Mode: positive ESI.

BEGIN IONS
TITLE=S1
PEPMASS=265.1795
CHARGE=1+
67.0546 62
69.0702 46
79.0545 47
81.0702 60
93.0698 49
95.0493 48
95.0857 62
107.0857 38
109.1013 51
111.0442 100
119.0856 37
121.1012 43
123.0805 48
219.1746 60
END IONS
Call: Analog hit: FA 18:3;O | [M+H]+ | delta -30.0470 | -C2H6. So [M+H]+ of C16H24O3. The link is tentative. Retention time: 222 s.
Peak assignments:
- 67.0546 C5H7+
- 69.0702 C5H9+
- 79.0545 C6H7+
- 81.0702 C6H9+
- 93.0698 C7H9+
- 95.0493 C6H7O+
- 95.0857 C7H11+
- 107.0857 C8H11+
- 109.1013 C8H13+
- 119.0856 C9H11+
- 121.1012 C9H13+
- 123.0805 C8H11O+

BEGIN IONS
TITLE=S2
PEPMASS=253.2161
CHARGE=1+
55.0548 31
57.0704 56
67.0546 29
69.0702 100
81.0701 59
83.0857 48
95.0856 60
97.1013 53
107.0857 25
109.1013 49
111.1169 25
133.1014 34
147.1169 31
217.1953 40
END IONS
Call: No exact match. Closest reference: FA 18:2 ([M+H]+ 281.2475), shifted by -28.0313 (-C2H4). Ion C16H29O2+, neutral C16H28O2. Reads as C2H4 fewer (chain two carbons shorter). Treat the relationship as a lead only. Retention time: 213 s.
Peak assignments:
- 55.0548 C4H7+
- 57.0704 C4H9+
- 67.0546 C5H7+
- 69.0702 C5H9+
- 81.0701 C6H9+
- 83.0857 C6H11+
- 95.0856 C7H11+
- 97.1013 C7H13+
- 107.0857 C8H11+
- 109.1013 C8H13+
- 111.1169 C8H15+
- 133.1014 C10H13+
- 217.1953 C16H25+ loss of 2 H2O

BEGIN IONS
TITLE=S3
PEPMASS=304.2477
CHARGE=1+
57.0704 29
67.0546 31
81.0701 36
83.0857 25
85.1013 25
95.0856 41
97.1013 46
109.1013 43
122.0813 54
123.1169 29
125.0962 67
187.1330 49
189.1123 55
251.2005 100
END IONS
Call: Ion formula C16H34NO4+; adduct and structure open. (p = 0.99). Retention time: 218 s.
Peak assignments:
- 57.0704 C4H9+
- 67.0546 C5H7+
- 81.0701 C6H9+
- 83.0857 C6H11+
- 85.1013 C6H13+
- 95.0856 C7H11+
- 97.1013 C7H13+
- 109.1013 C8H13+
- 123.1169 C9H15+
- 125.0962 C8H13O+
- 187.1330 C10H19O3+
- 189.1123 C9H17O4+
- 251.2005 C16H27O2+ loss of 2 H2O + NH3

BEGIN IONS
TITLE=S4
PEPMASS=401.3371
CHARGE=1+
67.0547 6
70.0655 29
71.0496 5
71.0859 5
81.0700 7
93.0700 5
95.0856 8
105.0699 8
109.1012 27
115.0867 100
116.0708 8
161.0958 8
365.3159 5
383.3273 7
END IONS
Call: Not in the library, but it fragments like FA 17:1 amide of ornithine offset by +18.0106 = +H2O. That gives C22H45N2O4+. The link is tentative. Retention time: 237 s.
Peak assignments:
- 67.0547 C5H7+
- 70.0655 C4H8N+
- 71.0496 C4H7O+
- 71.0859 C5H11+
- 81.0700 C6H9+
- 93.0700 C7H9+
- 95.0856 C7H11+
- 109.1012 C8H13+
- 115.0867 C5H11N2O+
- 116.0708 C5H10NO2+
- 365.3159 C22H41N2O2+ loss of 2 H2O
- 383.3273 C22H43N2O3+ loss of H2O

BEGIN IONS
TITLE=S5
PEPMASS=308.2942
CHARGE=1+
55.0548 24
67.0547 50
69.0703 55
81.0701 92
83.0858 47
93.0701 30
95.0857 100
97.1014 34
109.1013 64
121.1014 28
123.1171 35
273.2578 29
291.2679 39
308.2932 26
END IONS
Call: Ion formula C20H38NO+; adduct and structure open. (p = 0.99). Retention time: 274 s.
Peak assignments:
- 55.0548 C4H7+
- 67.0547 C5H7+
- 69.0703 C5H9+
- 81.0701 C6H9+
- 83.0858 C6H11+
- 93.0701 C7H9+
- 95.0857 C7H11+
- 97.1014 C7H13+
- 109.1013 C8H13+
- 121.1014 C9H13+
- 123.1171 C9H15+
- 273.2578 C20H33+ loss of H2O + NH3
- 291.2679 C20H35O+ loss of NH3
- 308.2932 C20H38NO+ precursor

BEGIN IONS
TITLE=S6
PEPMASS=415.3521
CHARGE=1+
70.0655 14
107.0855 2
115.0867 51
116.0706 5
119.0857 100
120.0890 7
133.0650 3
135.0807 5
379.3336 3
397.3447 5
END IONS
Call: Ion C23H47N2O4+, likely [M+H]+ of C23H46N2O4; structure open. Likely class: Carboxylic acids and derivatives. (p = 0.95). Retention time: 251 s.
Candidates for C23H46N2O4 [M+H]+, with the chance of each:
- 3-hydroxyoctadecanoyl ornithine, CCCCCCCCCCCCCCCC(O)CC(=O)NC(CCCN)C(=O)O (19%)
- not listed (81%)
Peak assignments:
- 70.0655 C4H8N+
- 115.0867 C5H11N2O+
- 116.0706 C5H10NO2+
- 119.0857 C9H11+
- 135.0807 C9H11O+
- 397.3447 C23H45N2O3+ loss of H2O

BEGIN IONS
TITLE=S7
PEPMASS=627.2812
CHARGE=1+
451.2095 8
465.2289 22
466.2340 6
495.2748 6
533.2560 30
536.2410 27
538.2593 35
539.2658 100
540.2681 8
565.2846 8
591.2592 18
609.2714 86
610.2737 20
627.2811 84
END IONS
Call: Ion C35H39N4O7+, likely [M+H]+ of C35H38N4O7; structure open. Likely class: Tetrapyrroles and derivatives. (p = 0.92). Retention time: 267 s.
Peak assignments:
- 451.2095 C27H31O6+
- 465.2289 C29H29N4O2+
- 538.2593 C34H36NO5+ loss of CH3N3O2
- 539.2658 C32H35N4O4+ loss of C3H4O3
- 565.2846 C34H37N4O4+ loss of CH2O3
- 591.2592 C35H35N4O5+ loss of 2 H2O
- 609.2714 C35H37N4O6+ loss of H2O
- 627.2811 C35H39N4O7+ precursor

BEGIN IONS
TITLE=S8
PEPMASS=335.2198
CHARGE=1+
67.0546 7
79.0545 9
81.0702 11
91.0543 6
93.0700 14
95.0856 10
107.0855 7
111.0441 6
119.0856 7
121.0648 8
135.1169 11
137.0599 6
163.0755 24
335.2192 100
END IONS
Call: Level 3: related to the [M+H]+ ion of 5-(1,2,4a,5-tetramethyl-7-oxo-3,4,8,8a-tetrahydro-2H-naphthalen-1-yl)-3-methylpentanoic acid, CC1=CC(=O)CC2C1(C)CCC(C)C2(C)CCC(C)CC(=O)O, with +O -H2 (+13.9793 Da). Likely C20H30O4, observed as [M+H]+. The link is tentative. Retention time: 234 s.
Peak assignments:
- 67.0546 C5H7+
- 79.0545 C6H7+
- 81.0702 C6H9+
- 91.0543 C7H7+
- 93.0700 C7H9+
- 95.0856 C7H11+
- 107.0855 C8H11+
- 111.0441 C6H7O2+
- 119.0856 C9H11+
- 121.0648 C8H9O+
- 135.1169 C10H15+
- 137.0599 C8H9O2+
- 163.0755 C10H11O2+
- 335.2192 C20H31O4+ precursor

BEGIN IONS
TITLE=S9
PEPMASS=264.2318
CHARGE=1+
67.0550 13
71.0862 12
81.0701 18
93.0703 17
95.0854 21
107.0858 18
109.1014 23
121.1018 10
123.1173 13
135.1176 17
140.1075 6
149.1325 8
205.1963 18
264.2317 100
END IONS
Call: Tentative composition C17H30NO+. (p = 0.80). Retention time: 257 s.
Peak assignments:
- 67.0550 C5H7+
- 71.0862 C5H11+
- 81.0701 C6H9+
- 93.0703 C7H9+
- 95.0854 C7H11+
- 107.0858 C8H11+
- 109.1014 C8H13+
- 121.1018 C9H13+
- 123.1173 C9H15+
- 135.1176 C10H15+
- 140.1075 C8H14NO+
- 149.1325 C11H17+
- 205.1963 C15H25+ loss of C2H5NO
- 264.2317 C17H30NO+ precursor

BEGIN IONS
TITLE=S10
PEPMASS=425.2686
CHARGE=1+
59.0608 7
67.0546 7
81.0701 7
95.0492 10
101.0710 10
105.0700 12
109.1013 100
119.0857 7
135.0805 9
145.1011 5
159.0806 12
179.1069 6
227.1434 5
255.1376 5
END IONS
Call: Ion formula C27H37O4+; adduct and structure open. Likely class: Prenol lipids. (p = 1.00). Retention time: 252 s.
Peak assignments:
- 67.0546 C5H7+
- 81.0701 C6H9+
- 95.0492 C6H7O+
- 105.0700 C8H9+
- 109.1013 C8H13+
- 119.0857 C9H11+
- 135.0805 C9H11O+
- 145.1011 C11H13+
- 159.0806 C11H11O+
- 179.1069 C11H15O2+
- 227.1434 C16H19O+
- 255.1376 C17H19O2+

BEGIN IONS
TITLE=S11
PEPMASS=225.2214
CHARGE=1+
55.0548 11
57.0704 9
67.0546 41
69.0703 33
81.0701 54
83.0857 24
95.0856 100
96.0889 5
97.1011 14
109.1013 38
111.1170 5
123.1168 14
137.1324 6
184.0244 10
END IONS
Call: Ion formula C15H29O+; adduct and structure open. (p = 1.00). Retention time: 251 s.
Peak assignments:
- 55.0548 C4H7+
- 57.0704 C4H9+
- 67.0546 C5H7+
- 69.0703 C5H9+
- 81.0701 C6H9+
- 83.0857 C6H11+
- 95.0856 C7H11+
- 97.1011 C7H13+
- 109.1013 C8H13+
- 111.1170 C8H15+
- 123.1168 C9H15+
- 137.1324 C10H17+ loss of C5H12O

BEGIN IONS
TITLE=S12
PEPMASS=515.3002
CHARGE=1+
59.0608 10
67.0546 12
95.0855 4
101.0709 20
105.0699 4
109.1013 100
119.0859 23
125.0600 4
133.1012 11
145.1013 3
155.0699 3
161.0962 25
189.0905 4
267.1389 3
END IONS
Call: Ion formula C30H43O7+; adduct and structure open. (p = 0.94). Retention time: 239 s.
Candidates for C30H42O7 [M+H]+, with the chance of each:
- Cucurbitacin I, CC(C)(O)C=CC(=O)C(C)(O)C1C(O)CC2(C)C3CC=C4C(C=C(O)C(=O)C4(C)C)C3(C)C(=O)CC12C (17%)
- Maltepolide A, COC1CC2OC1C=C(C)C(O)CC=CC=C(C)C(=O)C(C)C=C(C)C(=O)OC(C=CC1OC1C)C2C (6%)
- Laulimalide, C=C1CC(C)CC2CC=CC(CC=CC(=O)OC(C(O)C=CC3CC(C)=CCO3)CC3OC3C(O)C1)O2 (3%)
- not listed (74%)
Peak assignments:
- 67.0546 C5H7+
- 95.0855 C7H11+
- 109.1013 C8H13+
- 119.0859 C9H11+
- 133.1012 C10H13+
- 161.0962 C11H13O+

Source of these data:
Source given for the study: environmental samples
Acquired on: Q Exactive
Preparation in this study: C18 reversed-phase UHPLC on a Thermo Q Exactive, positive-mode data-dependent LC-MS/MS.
Method: C18 reversed-phase UHPLC, Q Exactive, positive mode
Dataset: EMP 500 Metabolomics
Keywords: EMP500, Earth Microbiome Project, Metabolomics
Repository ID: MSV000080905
